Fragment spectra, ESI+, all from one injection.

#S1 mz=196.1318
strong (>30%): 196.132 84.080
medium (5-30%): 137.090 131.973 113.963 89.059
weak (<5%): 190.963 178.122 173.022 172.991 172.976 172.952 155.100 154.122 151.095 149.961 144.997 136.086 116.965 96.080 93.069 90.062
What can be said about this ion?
Composition C11H18NO2+; not identified further. Eluted at 1.0 min.
Peak assignments: 84.080 C5H10N+ | 196.132 C11H18NO2+ (precursor)

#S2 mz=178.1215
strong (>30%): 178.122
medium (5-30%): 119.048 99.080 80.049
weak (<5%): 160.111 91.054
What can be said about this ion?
Ion C11H16NO+, likely [M+H]+ of C11H15NO; structure open. Eluted at 0.7 min.
Peak assignments: 80.049 C5H6N+ (loss of C6H10O) | 91.054 C7H7+ (loss of C4H9NO) | 99.080 C6H11O+ (loss of C5H5N) | 119.048 C8H7O+ (loss of C3H9N) | 160.111 C11H14N+ (loss of H2O) | 178.122 C11H16NO+ (precursor)

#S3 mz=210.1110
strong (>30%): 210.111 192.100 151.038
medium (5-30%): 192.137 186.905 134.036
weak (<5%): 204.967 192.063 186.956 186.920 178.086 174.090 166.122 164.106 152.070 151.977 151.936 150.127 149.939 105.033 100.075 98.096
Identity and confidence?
Composition C11H16NO3+; not identified further. Eluted at 0.9 min.
Peak assignments: 98.096 C6H12N+ | 100.075 C5H10NO+ | 105.033 C7H5O+ | 134.036 C8H6O2+• | 151.038 C8H7O3+ (loss of C3H9N) | 164.106 C10H14NO+ (loss of CH2O2) | 166.122 C10H16NO+ (loss of CO2) | 174.090 C11H12NO+ (loss of 2 H2O) | 192.100 C11H14NO2+ (loss of H2O) | 210.111 C11H16NO3+ (precursor)

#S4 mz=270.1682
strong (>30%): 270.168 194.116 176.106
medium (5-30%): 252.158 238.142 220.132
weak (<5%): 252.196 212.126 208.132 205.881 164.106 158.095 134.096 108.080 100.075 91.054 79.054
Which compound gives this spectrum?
Ion C14H24NO4+, likely [M+H]+ of C14H23NO4; structure open. Eluted at 0.9 min.
Peak assignments: 176.106 C11H14NO+ (loss of C3H10O3) | 194.116 C11H16NO2+ (loss of C3H8O2) | 220.132 C13H18NO2+ (loss of CH6O2) | 238.142 C13H20NO3+ (loss of CH4O) | 252.158 C14H22NO3+ (loss of H2O) | 270.168 C14H24NO4+ (precursor)

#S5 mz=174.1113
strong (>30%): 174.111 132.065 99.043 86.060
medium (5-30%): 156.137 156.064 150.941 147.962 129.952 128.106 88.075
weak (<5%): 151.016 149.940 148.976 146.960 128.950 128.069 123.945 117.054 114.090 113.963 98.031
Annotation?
Ion C8H16NO3+, likely [M+H]+ of C8H15NO3; structure open. Eluted at 0.9 min.
Peak assignments: 86.060 C4H8NO+ (loss of C4H8O2) | 88.075 C4H10NO+ (loss of C4H6O2) | 99.043 C5H7O2+ (loss of C3H9NO) | 114.090 C6H12NO+ (loss of C2H4O2) | 117.054 C5H9O3+ (loss of C3H7N) | 128.069 C6H10NO2+ (loss of C2H6O) | 128.106 C7H14NO+ (loss of CH2O2) | 132.065 C5H10NO3+ (loss of C3H6) | 174.111 C8H16NO3+ (precursor)

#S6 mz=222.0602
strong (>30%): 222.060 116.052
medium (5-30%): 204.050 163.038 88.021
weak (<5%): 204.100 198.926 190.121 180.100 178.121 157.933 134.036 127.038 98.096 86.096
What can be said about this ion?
Ion C8H16NO2S2+, likely [M+H]+ of C8H15NO2S2; structure open. Class: Carboxylic acids and derivatives. Eluted at 0.9 min.
Chance of each structure for C8H15NO2S2 [M+H]+: 0.48 3-(diethylcarbamothioylsulfanyl)propanoic acid, CCN(CC)C(=S)SCCC(=O)O | 0.52 none of these
Peak assignments: 88.021 C3H6NS+ | 116.052 C5H10NS+ | 204.050 C8H14NOS2+ (loss of H2O) | 222.060 C8H16NO2S2+ (precursor)

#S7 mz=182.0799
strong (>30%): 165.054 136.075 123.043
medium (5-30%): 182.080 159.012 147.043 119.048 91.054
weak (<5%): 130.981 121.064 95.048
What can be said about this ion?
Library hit: Tyrosine; C9H11NO3; [M+H]+; C(c1ccc(O)cc1)C(N)C(=O)O. Belongs to Carboxylic acids and derivatives. Eluted at 0.9 min.
Peak assignments: 91.054 C7H7+ (loss of C2H5NO3) | 95.048 C6H7O+ (loss of C3H5NO2) | 119.048 C8H7O+ (loss of CH5NO2) | 121.064 C8H9O+ (loss of CH3NO2) | 123.043 C7H7O2+ (loss of C2H5NO) | 136.075 C8H10NO+ (loss of CH2O2) | 147.043 C9H7O2+ (loss of H2O + NH3) | 165.054 C9H9O3+ (loss of NH3) | 182.080 C9H12NO3+ (precursor)

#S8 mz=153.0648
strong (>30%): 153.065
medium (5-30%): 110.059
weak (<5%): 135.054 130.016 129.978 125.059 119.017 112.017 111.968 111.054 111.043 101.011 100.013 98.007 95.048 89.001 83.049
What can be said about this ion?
Ion C7H9N2O2+, likely [M+H]+ of C7H8N2O2; structure open. Eluted at 1.1 min.
Peak assignments: 83.049 C5H7O+ (loss of C2H2N2O) | 95.048 C6H7O+ (loss of CH2N2O) | 110.059 C6H8NO+ (loss of HNCO) | 111.043 C6H7O2+ (loss of CH2N2) | 111.054 C5H7N2O+ (loss of C2H2O) | 135.054 C7H7N2O+ (loss of H2O) | 153.065 C7H9N2O2+ (precursor)

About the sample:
Source given for the study: environmental samples
Mass spectrometer: Q Exactive
Preparation in this study: PPL solid-phase extraction of seawater and aerosol samples, methanol elution, LC-MS on Q Exactive.
Study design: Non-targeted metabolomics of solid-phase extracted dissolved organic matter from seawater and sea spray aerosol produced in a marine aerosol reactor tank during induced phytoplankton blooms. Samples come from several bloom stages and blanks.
Sample: time: bloom 1; extract: PPL solid-phase extraction, methanol elution
Dataset: IIN - MART2018 Sea Spray Aerosol
Tags: Aerosol, DOM, Sea Spray Aerosol, Non-targted metabolomics
